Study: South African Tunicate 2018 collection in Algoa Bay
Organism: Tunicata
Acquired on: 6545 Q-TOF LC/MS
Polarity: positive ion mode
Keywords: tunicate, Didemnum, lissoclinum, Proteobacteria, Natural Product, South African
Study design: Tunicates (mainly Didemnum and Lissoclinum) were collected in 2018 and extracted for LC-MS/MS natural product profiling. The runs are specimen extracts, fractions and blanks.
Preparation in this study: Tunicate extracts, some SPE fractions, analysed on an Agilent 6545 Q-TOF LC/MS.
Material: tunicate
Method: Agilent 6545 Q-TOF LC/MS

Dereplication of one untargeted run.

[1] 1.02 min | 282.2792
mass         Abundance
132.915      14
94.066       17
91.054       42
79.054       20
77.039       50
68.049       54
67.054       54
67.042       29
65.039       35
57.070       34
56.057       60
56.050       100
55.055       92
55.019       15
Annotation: Assigned ions: 68.049 C4H6N+, 56.050 C3H6N+, 55.055 C4H7+. Likely formula C18H35NO ([M+H]+, ion C18H36NO+). (p = 0.97)

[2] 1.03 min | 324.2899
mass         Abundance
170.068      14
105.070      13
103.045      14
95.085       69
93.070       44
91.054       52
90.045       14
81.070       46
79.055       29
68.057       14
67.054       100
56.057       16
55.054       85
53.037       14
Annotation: The ion is C20H38NO2+. (p = 1.00)

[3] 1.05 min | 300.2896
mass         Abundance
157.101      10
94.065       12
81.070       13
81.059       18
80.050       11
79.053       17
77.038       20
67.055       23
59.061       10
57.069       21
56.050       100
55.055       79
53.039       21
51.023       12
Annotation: Assigned ions: 67.055 C5H7+, 56.050 C3H6N+, 55.055 C4H7+. Level 3: C18H37NO2 | [M+H]+ | SPB 18:1;O2 or isomer.

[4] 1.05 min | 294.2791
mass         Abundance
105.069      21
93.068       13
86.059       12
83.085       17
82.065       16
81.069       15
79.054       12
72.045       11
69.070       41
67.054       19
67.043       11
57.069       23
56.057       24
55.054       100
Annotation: The ion is C19H36NO+. (p = 0.92)

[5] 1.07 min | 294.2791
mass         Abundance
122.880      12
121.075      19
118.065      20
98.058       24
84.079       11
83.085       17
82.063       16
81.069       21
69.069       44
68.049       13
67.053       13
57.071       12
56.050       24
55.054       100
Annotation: The ion is C19H36NO+. (p = 0.94)

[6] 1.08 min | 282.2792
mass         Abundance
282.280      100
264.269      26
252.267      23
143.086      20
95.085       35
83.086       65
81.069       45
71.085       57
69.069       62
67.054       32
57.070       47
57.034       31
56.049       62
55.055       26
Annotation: The ion is C18H36NO+. (p = 1.00)

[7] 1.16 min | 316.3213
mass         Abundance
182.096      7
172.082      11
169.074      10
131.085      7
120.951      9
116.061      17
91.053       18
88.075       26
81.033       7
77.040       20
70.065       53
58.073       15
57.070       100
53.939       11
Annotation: The ion is C19H42NO2+. Class: Fatty Acyls. (p = 0.98)

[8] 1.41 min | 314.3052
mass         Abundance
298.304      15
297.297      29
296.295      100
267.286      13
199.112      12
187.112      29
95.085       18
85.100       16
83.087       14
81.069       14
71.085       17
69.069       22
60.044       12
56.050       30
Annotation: Likely formula C19H39NO2 ([M+H]+, ion C19H40NO2+). (p = 0.93)

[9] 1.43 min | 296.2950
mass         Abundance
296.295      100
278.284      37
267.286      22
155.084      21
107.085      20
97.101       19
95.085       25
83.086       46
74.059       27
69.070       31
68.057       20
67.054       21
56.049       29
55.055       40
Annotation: The ion is C19H38NO+. (p = 0.97)

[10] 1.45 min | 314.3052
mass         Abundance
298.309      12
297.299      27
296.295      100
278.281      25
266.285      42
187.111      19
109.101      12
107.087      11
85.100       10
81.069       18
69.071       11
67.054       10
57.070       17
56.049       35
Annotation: Likely formula C19H39NO2 ([M+H]+, ion C19H40NO2+). (p = 0.93)

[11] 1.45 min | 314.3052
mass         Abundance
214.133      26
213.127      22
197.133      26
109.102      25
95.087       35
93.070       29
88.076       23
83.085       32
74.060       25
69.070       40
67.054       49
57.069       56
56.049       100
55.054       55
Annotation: Assigned ions: 69.070 C5H9+, 67.054 C5H7+, 57.069 C4H9+, 55.054 C4H7+. The ion is C19H40NO2+. (p = 0.99)

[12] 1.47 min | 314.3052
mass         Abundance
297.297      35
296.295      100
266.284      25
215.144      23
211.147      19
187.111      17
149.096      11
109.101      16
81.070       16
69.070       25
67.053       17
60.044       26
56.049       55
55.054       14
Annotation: Fragment formulas: 296.295 C19H38NO+, 56.049 C3H6N+. The ion is C19H40NO2+. (p = 0.99)

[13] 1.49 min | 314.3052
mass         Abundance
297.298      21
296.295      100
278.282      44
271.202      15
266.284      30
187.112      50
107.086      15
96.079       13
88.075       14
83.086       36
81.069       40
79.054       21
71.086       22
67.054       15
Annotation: Peaks explained: 296.295 C19H38NO+, 83.086 C6H11+, 81.069 C6H9+. The ion is C19H40NO2+. (p = 0.99)

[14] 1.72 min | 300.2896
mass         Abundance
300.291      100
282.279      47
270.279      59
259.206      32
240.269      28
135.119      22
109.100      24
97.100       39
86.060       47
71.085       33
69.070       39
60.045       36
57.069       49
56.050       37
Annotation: Peaks explained: 282.279 C18H36NO+, 270.279 C17H36NO+, 86.060 C4H8NO+, 57.069 C4H9+. The ion is C18H38NO2+. (p = 1.00)

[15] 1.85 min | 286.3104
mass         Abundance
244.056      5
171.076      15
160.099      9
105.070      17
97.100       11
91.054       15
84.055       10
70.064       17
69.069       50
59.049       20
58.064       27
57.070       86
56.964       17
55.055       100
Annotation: Likely formula C18H39NO ([M+H]+, ion C18H40NO+). (p = 0.94)

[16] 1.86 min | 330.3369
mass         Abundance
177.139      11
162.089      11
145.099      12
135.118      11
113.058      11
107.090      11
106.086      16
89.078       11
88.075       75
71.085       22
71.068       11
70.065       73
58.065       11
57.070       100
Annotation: The ion is C20H44NO2+. (p = 0.97)

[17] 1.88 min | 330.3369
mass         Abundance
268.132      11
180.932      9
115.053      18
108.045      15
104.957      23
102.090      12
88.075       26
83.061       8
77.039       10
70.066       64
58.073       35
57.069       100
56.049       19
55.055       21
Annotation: The ion is C20H44NO2+. (p = 0.97)

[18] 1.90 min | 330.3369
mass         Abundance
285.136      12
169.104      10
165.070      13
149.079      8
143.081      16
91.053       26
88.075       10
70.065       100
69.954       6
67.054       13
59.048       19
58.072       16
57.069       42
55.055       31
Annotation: The ion is C20H44NO2+. Class: Fatty Acyls. (p = 0.99)

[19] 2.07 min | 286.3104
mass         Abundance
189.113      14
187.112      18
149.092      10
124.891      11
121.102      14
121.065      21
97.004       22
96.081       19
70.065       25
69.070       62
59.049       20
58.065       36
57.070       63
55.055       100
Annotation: Likely formula C18H39NO ([M+H]+, ion C18H40NO+). (p = 0.93)

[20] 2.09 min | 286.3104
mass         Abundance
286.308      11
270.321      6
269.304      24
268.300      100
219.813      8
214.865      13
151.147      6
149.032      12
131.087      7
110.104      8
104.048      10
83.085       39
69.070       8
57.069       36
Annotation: Likely formula C18H39NO ([M+H]+, ion C18H40NO+). (p = 0.97)
